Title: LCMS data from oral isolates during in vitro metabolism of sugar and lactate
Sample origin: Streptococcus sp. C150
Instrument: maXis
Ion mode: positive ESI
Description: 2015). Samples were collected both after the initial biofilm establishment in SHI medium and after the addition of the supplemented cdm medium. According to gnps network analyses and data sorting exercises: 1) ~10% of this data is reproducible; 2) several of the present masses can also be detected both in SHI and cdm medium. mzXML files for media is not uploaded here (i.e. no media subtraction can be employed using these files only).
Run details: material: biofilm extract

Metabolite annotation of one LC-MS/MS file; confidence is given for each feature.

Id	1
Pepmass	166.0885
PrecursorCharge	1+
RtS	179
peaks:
- (166.085 10%) [C9H12NO2+ precursor]
- (163.091 13%)
- (148.074 7%) [C9H10NO+]
- (145.055 9%)
- (142.032 25%)
- (133.029 9%)
- (131.049 7%) [C9H7O+]
- (125.984 7%)
- (124.020 8%)
- (121.086 10%)
- (120.080 100%) [C8H10N+]
- (118.065 8%) [C8H8N+]
- (104.056 7%)
- (103.054 31%) [C8H7+]
ID: The ion is C9H12NO2+. Possibly formed in the source. Confidence 0.99.

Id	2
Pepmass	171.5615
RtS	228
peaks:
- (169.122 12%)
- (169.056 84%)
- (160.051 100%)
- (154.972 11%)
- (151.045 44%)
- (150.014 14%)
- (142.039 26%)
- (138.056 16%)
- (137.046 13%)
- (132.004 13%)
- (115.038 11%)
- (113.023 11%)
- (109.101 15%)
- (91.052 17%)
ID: Unassigned.

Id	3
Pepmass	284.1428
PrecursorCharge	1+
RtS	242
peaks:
- (284.139 47%) [C16H18N3O2+ precursor]
- (229.128 2%)
- (170.061 12%) [C11H8NO+]
- (159.090 5%) [C10H11N2+]
- (155.080 5%) [C7H11N2O2+]
- (153.069 3%)
- (142.064 3%)
- (133.085 2%)
- (132.080 8%) [C9H10N+]
- (131.068 9%)
- (130.065 100%) [C9H8N+]
- (113.104 2%)
- (103.054 2%)
ID: cyclo(L-Trp-L-Pro), O=C1NC(Cc2c[nH]c3ccccc23)C(=O)N2CCCC12 or a close isomer (C16H17N3O2, [M+H]+). Class: Carboxylic acids and derivatives. Confidence 0.94.
Chance of each structure for C16H17N3O2 [M+H]+: cyclo(L-Trp-L-Pro), O=C1NC(Cc2c[nH]c3ccccc23)C(=O)N2CCCC12 (0.94); none of these (0.06)
